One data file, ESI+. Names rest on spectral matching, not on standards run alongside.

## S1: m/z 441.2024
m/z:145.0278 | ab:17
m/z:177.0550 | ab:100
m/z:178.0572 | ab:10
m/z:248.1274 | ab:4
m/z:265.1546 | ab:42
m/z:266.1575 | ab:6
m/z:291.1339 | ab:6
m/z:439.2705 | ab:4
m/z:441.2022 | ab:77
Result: Neutral losses: C10H8O3 (a feruloyl unit) to 265.1546. Diagnostic: 177.0550 feruloyl acylium. Neutral formula C24H28N2O6 ([M+H]+); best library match Diferuloyl putrescine, SMILES COc1cc(C=CC(=O)NCCCCNC(=O)C=Cc2ccc(O)c(OC)c2)ccc1O. Retention 214 s.

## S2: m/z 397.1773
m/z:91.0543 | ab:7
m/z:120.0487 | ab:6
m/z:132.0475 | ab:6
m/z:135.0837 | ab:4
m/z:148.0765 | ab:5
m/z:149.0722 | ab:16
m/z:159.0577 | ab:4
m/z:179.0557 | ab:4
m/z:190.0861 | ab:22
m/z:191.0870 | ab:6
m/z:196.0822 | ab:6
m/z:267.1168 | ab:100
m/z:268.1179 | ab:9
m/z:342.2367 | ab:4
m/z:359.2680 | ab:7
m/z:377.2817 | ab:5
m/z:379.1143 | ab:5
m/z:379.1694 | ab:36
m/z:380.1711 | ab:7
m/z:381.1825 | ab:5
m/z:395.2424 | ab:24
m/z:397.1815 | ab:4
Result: Likely formula C19H28N2O5S ([M+H]+, ion C19H29N2O5S+). (p = 0.95). Retention 220 s.
Chance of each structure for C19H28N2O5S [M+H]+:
- 0.22 CC(C)(CO)C(O)C(=O)NCCC(=O)NCCSC(=O)Cc1ccccc1 (in silico)
- 0.78 something else

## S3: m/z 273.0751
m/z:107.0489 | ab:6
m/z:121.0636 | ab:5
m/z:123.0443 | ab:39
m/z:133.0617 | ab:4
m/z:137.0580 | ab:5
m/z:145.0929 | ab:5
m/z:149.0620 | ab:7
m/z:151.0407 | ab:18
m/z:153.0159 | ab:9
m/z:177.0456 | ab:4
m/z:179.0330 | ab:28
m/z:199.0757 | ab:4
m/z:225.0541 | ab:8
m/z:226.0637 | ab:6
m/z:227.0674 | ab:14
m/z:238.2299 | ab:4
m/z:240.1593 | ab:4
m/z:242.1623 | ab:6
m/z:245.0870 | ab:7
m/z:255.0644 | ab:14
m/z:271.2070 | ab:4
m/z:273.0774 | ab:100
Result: Fragment formulas: 255.0644 C15H11O4+, 179.0330 C9H7O4+, 123.0443 C7H7O2+. The ion is C15H13O5+. (p = 1.00). Retention 223 s.
Chance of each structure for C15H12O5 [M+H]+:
- 0.10 BIDD:ER0071, O=C1c2c(O)cc(O)cc2OCC1c1ccc(O)cc1
- 0.09 6-Hydroxydihydrodaidzein, O=C1c2cc(O)c(O)cc2OCC1c1ccc(O)cc1
- 0.81 something else

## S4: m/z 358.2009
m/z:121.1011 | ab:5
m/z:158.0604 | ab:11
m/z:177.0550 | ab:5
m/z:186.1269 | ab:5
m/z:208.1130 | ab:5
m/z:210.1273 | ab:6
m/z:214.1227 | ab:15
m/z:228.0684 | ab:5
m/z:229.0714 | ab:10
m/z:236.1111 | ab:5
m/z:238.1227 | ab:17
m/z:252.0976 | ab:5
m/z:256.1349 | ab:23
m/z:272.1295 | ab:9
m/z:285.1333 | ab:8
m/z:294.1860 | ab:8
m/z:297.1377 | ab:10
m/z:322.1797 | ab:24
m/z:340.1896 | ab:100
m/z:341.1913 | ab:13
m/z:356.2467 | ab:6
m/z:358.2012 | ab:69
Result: Main product ions: 340.1896 C21H26NO3+, 322.1797 C21H24NO2+, 256.1349 C16H18NO2+, 238.1227 C16H16NO+, 214.1227 C14H16NO+, 158.0604 C10H8NO+. The ion is C21H28NO4+. (p = 0.96). Retention 223 s.

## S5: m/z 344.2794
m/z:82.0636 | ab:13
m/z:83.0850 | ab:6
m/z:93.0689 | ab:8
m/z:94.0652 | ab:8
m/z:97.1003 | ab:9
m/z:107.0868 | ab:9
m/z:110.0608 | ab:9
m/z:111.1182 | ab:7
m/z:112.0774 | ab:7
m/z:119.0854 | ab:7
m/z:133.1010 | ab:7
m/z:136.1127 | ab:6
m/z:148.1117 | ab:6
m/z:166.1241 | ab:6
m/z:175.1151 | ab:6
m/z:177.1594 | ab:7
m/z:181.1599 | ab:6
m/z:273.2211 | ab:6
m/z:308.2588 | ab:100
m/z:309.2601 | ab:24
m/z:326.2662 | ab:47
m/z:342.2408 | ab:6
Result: Peaks explained: 308.2588 C19H34NO2+, 110.0608 C6H8NO+, 107.0868 C8H11+, 97.1003 C7H13+. The ion is C19H38NO4+. (p = 1.00). Retention 227 s.

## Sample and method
Species: Mus musculus
Instrument: maXis
Sample: treatment: poly I:C, Streptococcus; material: cecum
Data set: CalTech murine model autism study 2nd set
